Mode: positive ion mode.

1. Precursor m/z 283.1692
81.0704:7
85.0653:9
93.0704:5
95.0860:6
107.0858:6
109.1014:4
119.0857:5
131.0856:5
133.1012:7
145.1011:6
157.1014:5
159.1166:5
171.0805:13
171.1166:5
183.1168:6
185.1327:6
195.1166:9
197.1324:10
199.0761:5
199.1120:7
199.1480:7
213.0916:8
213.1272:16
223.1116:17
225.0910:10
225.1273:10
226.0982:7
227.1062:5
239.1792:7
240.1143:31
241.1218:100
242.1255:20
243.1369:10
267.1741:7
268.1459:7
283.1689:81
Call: The ion is C19H23O2+. Estimated probability 1.00. tR 480 s.
Assigned peaks: m/z 283.1689 C19H23O2+ precursor; m/z 241.1218 C16H17O2+ (C3H6 lost); m/z 240.1143 C16H16O2+•; m/z 239.1792 C18H23+ (CO2 lost); m/z 227.1062 C15H15O2+ (C4H8 lost); m/z 225.1273 C16H17O+ (C3H6O lost); m/z 225.0910 C15H13O2+ (C4H10 lost); m/z 223.1116 C16H15O+ (C3H8O lost); m/z 213.1272 C15H17O+ (C4H6O lost); m/z 213.0916 C14H13O2+ (C5H10 lost); m/z 199.1480 C15H19+ (C4H4O2 lost); m/z 199.1120 C14H15O+ (C5H8O lost); m/z 199.0761 C13H11O2+ (C6H12 lost); m/z 197.1324 C15H17+ (C4H6O2 lost); m/z 195.1166 C15H15+ (C4H8O2 lost); m/z 185.1327 C14H17+ (C5H6O2 lost); m/z 183.1168 C14H15+; m/z 171.1166 C13H15+; m/z 171.0805 C12H11O+; m/z 157.1014 C12H13+; m/z 119.0857 C9H11+; m/z 109.1014 C8H13+; m/z 107.0858 C8H11+; m/z 95.0860 C7H11+; m/z 93.0704 C7H9+; m/z 85.0653 C5H9O+; m/z 81.0704 C6H9+
Ranked candidates for C19H22O2 [M+H]+: 12-hydroxy-1-oxo-20-norabieta-5(10),6,8,11,13-pentaene, CC(C)c1cc2ccc3c(c2cc1O)C(=O)CCC3(C)C, p=0.07; CC1=C2C=Cc3c(ccc(C(C)C)c3O)C2(C)CCC1=O (in silico), p=0.05; something else, p=0.88

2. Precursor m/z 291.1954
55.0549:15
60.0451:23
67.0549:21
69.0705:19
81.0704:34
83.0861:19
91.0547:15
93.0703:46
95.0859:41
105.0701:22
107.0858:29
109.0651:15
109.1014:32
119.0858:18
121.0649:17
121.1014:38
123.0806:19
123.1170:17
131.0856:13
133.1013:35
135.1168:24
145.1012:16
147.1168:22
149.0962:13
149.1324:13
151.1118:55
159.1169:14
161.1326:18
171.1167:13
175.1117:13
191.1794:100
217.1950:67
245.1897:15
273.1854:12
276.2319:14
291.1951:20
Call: The ion is C18H27O3+. Estimated probability 0.99. tR 480 s.
Assigned peaks: m/z 291.1951 C18H27O3+ precursor; m/z 273.1854 C18H25O2+ (H2O lost); m/z 245.1897 C17H25O+ (CH2O2 lost); m/z 217.1950 C16H25+ (C2H2O3 lost); m/z 191.1794 C14H23+; m/z 175.1117 C12H15O+; m/z 171.1167 C13H15+; m/z 161.1326 C12H17+; m/z 151.1118 C10H15O+; m/z 149.1324 C11H17+; m/z 123.0806 C8H11O+; m/z 121.0649 C8H9O+; m/z 119.0858 C9H11+; m/z 109.1014 C8H13+; m/z 109.0651 C7H9O+; m/z 107.0858 C8H11+; m/z 105.0701 C8H9+; m/z 95.0859 C7H11+; m/z 93.0703 C7H9+; m/z 91.0547 C7H7+; m/z 83.0861 C6H11+; m/z 81.0704 C6H9+; m/z 69.0705 C5H9+; m/z 67.0549 C5H7+; m/z 55.0549 C4H7+

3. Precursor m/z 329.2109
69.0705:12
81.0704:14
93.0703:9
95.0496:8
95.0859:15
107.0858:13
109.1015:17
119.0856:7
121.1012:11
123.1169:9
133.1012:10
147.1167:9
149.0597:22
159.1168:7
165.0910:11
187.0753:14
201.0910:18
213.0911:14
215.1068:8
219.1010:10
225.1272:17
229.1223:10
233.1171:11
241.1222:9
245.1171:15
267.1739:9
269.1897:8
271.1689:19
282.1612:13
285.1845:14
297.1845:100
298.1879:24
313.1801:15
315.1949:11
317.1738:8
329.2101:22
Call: The ion is C21H29O3+. Estimated probability 1.00. tR 483 s.
Assigned peaks: m/z 329.2101 C21H29O3+ precursor; m/z 313.1801 C20H25O3+ (CH4 lost); m/z 297.1845 C20H25O2+ (CH4O lost); m/z 285.1845 C19H25O2+ (C2H4O lost); m/z 282.1612 C19H22O2+•; m/z 271.1689 C18H23O2+ (C3H6O lost); m/z 269.1897 C19H25O+ (C2H4O2 lost); m/z 267.1739 C19H23O+ (C2H6O2 lost); m/z 245.1171 C15H17O3+ (C6H12 lost); m/z 241.1222 C16H17O2+ (C5H12O lost); m/z 233.1171 C14H17O3+ (C7H12 lost); m/z 229.1223 C15H17O2+; m/z 225.1272 C16H17O+; m/z 219.1010 C13H15O3+; m/z 215.1068 C14H15O2+; m/z 213.0911 C14H13O2+; m/z 201.0910 C13H13O2+; m/z 187.0753 C12H11O2+; m/z 165.0910 C10H13O2+; m/z 149.0597 C9H9O2+; m/z 119.0856 C9H11+; m/z 109.1015 C8H13+; m/z 107.0858 C8H11+; m/z 95.0859 C7H11+; m/z 95.0496 C6H7O+; m/z 93.0703 C7H9+; m/z 81.0704 C6H9+; m/z 69.0705 C5H9+

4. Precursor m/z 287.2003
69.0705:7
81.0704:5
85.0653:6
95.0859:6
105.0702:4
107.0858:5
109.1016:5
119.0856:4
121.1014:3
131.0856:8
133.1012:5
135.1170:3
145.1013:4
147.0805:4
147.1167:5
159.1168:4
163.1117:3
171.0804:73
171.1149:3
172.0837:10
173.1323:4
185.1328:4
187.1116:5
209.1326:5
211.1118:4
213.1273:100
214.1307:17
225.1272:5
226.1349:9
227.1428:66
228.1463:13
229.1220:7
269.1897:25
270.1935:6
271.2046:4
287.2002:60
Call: The ion is C19H27O2+. Estimated probability 1.00. tR 482 s.
Assigned peaks: m/z 287.2002 C19H27O2+ precursor; m/z 269.1897 C19H25O+ (H2O lost); m/z 229.1220 C15H17O2+ (C4H10 lost); m/z 227.1428 C16H19O+ (C3H8O lost); m/z 225.1272 C16H17O+ (C3H10O lost); m/z 213.1273 C15H17O+ (C4H10O lost); m/z 209.1326 C16H17+ (C3H10O2 lost); m/z 187.1116 C13H15O+; m/z 171.0804 C12H11O+; m/z 147.0805 C10H11O+; m/z 109.1016 C8H13+; m/z 107.0858 C8H11+; m/z 95.0859 C7H11+; m/z 85.0653 C5H9O+; m/z 81.0704 C6H9+; m/z 69.0705 C5H9+

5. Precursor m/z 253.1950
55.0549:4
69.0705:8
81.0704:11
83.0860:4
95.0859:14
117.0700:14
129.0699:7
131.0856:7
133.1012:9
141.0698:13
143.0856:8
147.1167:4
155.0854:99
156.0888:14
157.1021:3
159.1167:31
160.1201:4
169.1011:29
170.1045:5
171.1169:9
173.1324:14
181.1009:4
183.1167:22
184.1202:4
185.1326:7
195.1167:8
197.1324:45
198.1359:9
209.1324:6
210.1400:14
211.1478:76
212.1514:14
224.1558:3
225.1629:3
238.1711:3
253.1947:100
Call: The ion is C19H25+. Estimated probability 1.00. tR 480 s.
Assigned peaks: m/z 253.1947 C19H25+ precursor; m/z 211.1478 C16H19+ (C3H6 lost); m/z 210.1400 C16H18+•; m/z 209.1324 C16H17+ (C3H8 lost); m/z 197.1324 C15H17+ (C4H8 lost); m/z 195.1167 C15H15+ (C4H10 lost); m/z 185.1326 C14H17+ (C5H8 lost); m/z 183.1167 C14H15+ (C5H10 lost); m/z 171.1169 C13H15+ (C6H10 lost); m/z 169.1011 C13H13+ (C6H12 lost); m/z 155.0854 C12H11+ (C7H14 lost); m/z 143.0856 C11H11+; m/z 141.0698 C11H9+; m/z 129.0699 C10H9+; m/z 117.0700 C9H9+; m/z 95.0859 C7H11+; m/z 81.0704 C6H9+; m/z 69.0705 C5H9+; m/z 55.0549 C4H7+

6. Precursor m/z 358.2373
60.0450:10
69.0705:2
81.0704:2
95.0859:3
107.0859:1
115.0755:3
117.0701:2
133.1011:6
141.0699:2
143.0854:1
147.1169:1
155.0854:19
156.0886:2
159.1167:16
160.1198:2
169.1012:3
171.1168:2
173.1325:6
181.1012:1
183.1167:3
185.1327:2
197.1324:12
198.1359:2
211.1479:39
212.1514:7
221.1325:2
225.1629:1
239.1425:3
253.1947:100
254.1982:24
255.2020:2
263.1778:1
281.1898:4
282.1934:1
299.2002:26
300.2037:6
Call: The ion is C22H32NO3+. Likely class: Prenol lipids. Estimated probability 0.99. tR 481 s.
Assigned peaks: m/z 299.2002 C20H27O2+ (C2H5NO lost); m/z 281.1898 C20H25O+ (C2H7NO2 lost); m/z 253.1947 C19H25+; m/z 211.1479 C16H19+; m/z 197.1324 C15H17+; m/z 155.0854 C12H11+; m/z 60.0450 C2H6NO+

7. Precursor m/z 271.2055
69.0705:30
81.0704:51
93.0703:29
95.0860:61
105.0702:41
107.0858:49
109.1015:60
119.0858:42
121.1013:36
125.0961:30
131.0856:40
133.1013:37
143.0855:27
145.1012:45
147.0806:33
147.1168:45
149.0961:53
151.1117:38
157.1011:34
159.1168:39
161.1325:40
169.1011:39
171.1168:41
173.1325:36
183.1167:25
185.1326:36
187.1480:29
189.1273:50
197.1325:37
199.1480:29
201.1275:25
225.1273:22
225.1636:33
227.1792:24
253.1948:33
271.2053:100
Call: The ion is C19H27O+. Estimated probability 1.00. tR 485 s.
Assigned peaks: m/z 271.2053 C19H27O+ precursor; m/z 253.1948 C19H25+ (H2O lost); m/z 227.1792 C17H23+ (C2H4O lost); m/z 225.1636 C17H21+ (C2H6O lost); m/z 201.1275 C14H17O+ (C5H10 lost); m/z 199.1480 C15H19+ (C4H8O lost); m/z 197.1325 C15H17+ (C4H10O lost); m/z 189.1273 C13H17O+ (C6H10 lost); m/z 187.1480 C14H19+ (C5H8O lost); m/z 185.1326 C14H17+ (C5H10O lost); m/z 183.1167 C14H15+ (C5H12O lost); m/z 171.1168 C13H15+; m/z 169.1011 C13H13+; m/z 161.1325 C12H17+; m/z 157.1011 C12H13+; m/z 151.1117 C10H15O+; m/z 147.0806 C10H11O+; m/z 143.0855 C11H11+; m/z 125.0961 C8H13O+; m/z 119.0858 C9H11+; m/z 109.1015 C8H13+; m/z 107.0858 C8H11+; m/z 105.0702 C8H9+; m/z 95.0860 C7H11+; m/z 93.0703 C7H9+; m/z 81.0704 C6H9+; m/z 69.0705 C5H9+

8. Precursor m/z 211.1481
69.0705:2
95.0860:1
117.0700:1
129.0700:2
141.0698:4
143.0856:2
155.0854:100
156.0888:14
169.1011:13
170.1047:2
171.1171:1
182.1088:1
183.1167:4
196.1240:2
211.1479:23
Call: The ion is C16H19+. Estimated probability 0.99. tR 480 s.
Assigned peaks: m/z 211.1479 C16H19+ precursor; m/z 169.1011 C13H13+ (C3H6 lost); m/z 155.0854 C12H11+ (C4H8 lost); m/z 141.0698 C11H9+ (C5H10 lost)

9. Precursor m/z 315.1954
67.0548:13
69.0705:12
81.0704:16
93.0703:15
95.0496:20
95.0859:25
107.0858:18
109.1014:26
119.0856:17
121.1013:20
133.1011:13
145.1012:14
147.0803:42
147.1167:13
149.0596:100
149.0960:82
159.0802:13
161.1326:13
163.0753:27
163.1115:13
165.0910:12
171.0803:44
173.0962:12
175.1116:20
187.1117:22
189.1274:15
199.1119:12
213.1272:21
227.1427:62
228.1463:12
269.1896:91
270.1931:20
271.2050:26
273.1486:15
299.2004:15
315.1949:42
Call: The ion is C20H27O3+. Estimated probability 1.00. tR 484 s.
Assigned peaks: m/z 315.1949 C20H27O3+ precursor; m/z 273.1486 C17H21O3+ (C3H6 lost); m/z 269.1896 C19H25O+ (CH2O2 lost); m/z 227.1427 C16H19O+ (C4H8O2 lost); m/z 213.1272 C15H17O+; m/z 199.1119 C14H15O+; m/z 189.1274 C13H17O+; m/z 187.1117 C13H15O+; m/z 175.1116 C12H15O+; m/z 173.0962 C12H13O+; m/z 171.0803 C12H11O+; m/z 165.0910 C10H13O2+; m/z 163.1115 C11H15O+; m/z 163.0753 C10H11O2+; m/z 161.1326 C12H17+; m/z 159.0802 C11H11O+; m/z 149.0596 C9H9O2+; m/z 147.0803 C10H11O+; m/z 119.0856 C9H11+; m/z 109.1014 C8H13+; m/z 107.0858 C8H11+; m/z 95.0859 C7H11+; m/z 95.0496 C6H7O+; m/z 93.0703 C7H9+; m/z 81.0704 C6H9+; m/z 69.0705 C5H9+; m/z 67.0548 C5H7+

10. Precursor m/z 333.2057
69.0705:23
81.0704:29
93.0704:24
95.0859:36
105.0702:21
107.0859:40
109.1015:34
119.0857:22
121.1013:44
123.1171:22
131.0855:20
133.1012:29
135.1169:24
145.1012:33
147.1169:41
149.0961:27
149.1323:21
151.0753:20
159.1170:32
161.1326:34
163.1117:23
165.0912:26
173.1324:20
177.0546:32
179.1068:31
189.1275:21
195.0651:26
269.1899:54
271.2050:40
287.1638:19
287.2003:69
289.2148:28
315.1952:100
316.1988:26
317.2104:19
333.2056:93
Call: The ion is C20H29O4+. Estimated probability 0.99. tR 481 s.
Assigned peaks: m/z 333.2056 C20H29O4+ precursor; m/z 315.1952 C20H27O3+ (H2O lost); m/z 287.2003 C19H27O2+ (CH2O2 lost); m/z 287.1638 C18H23O3+ (C2H6O lost); m/z 269.1899 C19H25O+ (CH2O2 + H2O lost); m/z 195.0651 C10H11O4+; m/z 189.1275 C13H17O+; m/z 179.1068 C11H15O2+; m/z 177.0546 C10H9O3+; m/z 165.0912 C10H13O2+; m/z 163.1117 C11H15O+; m/z 161.1326 C12H17+; m/z 151.0753 C9H11O2+; m/z 149.1323 C11H17+; m/z 119.0857 C9H11+; m/z 109.1015 C8H13+; m/z 107.0859 C8H11+; m/z 105.0702 C8H9+; m/z 95.0859 C7H11+; m/z 93.0704 C7H9+; m/z 81.0704 C6H9+; m/z 69.0705 C5H9+

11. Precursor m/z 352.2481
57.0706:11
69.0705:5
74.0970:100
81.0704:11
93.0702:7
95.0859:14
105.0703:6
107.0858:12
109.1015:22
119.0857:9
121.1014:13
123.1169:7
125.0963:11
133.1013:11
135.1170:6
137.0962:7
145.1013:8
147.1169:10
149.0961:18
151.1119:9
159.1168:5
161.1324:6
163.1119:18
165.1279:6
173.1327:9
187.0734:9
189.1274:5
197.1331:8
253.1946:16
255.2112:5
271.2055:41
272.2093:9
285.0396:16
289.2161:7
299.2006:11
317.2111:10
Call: The ion is C20H34NO4+. Estimated probability 1.00. tR 485 s.
Assigned peaks: m/z 317.2111 C20H29O3+ (H2O + NH3 lost); m/z 299.2006 C20H27O2+ (2 H2O + NH3 lost); m/z 289.2161 C19H29O2+ (CH5NO2 lost); m/z 271.2055 C19H27O+ (CH7NO3 lost); m/z 255.2112 C19H27+ (CH7NO4 lost); m/z 253.1946 C19H25+ (CH9NO4 lost); m/z 189.1274 C13H17O+; m/z 165.1279 C11H17O+; m/z 163.1119 C11H15O+; m/z 161.1324 C12H17+; m/z 151.1119 C10H15O+; m/z 137.0962 C9H13O+; m/z 125.0963 C8H13O+; m/z 119.0857 C9H11+; m/z 109.1015 C8H13+; m/z 107.0858 C8H11+; m/z 105.0703 C8H9+; m/z 95.0859 C7H11+; m/z 93.0702 C7H9+; m/z 81.0704 C6H9+; m/z 69.0705 C5H9+; m/z 57.0706 C4H9+

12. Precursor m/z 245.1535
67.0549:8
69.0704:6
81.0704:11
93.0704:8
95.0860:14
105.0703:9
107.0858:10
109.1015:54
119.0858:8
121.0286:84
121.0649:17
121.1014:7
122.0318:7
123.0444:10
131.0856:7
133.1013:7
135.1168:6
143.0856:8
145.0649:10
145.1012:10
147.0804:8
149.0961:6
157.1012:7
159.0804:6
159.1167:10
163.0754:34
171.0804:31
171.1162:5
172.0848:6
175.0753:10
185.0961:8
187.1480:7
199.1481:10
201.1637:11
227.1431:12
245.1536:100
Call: The ion is C16H21O2+. Estimated probability 1.00. tR 484 s.
Assigned peaks: m/z 245.1536 C16H21O2+ precursor; m/z 227.1431 C16H19O+ (H2O lost); m/z 201.1637 C15H21+ (CO2 lost); m/z 199.1481 C15H19+ (CH2O2 lost); m/z 187.1480 C14H19+ (C2H2O2 lost); m/z 185.0961 C13H13O+ (C3H8O lost); m/z 175.0753 C11H11O2+ (C5H10 lost); m/z 171.1162 C13H15+ (C3H6O2 lost); m/z 171.0804 C12H11O+ (C4H10O lost); m/z 163.0754 C10H11O2+ (C6H10 lost); m/z 159.0804 C11H11O+ (C5H10O lost); m/z 157.1012 C12H13+ (C4H8O2 lost); m/z 147.0804 C10H11O+ (C6H10O lost); m/z 145.0649 C10H9O+; m/z 143.0856 C11H11+; m/z 123.0444 C7H7O2+; m/z 121.0649 C8H9O+; m/z 121.0286 C7H5O2+; m/z 119.0858 C9H11+; m/z 109.1015 C8H13+; m/z 107.0858 C8H11+; m/z 105.0703 C8H9+; m/z 95.0860 C7H11+; m/z 93.0704 C7H9+; m/z 81.0704 C6H9+; m/z 69.0704 C5H9+; m/z 67.0549 C5H7+

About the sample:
Source given for the study: environmental samples
Acquired on: Q Exactive HF
Preparation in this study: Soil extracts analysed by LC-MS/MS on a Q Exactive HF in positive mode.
Run details: setting: forest; material: forest soil; method: positive mode LC-MS/MS, Q Exactive HF
Study: Tuebingen Forest Soil Meta-Metabolome
Tags: Soil, Meta-Metabolome
Repository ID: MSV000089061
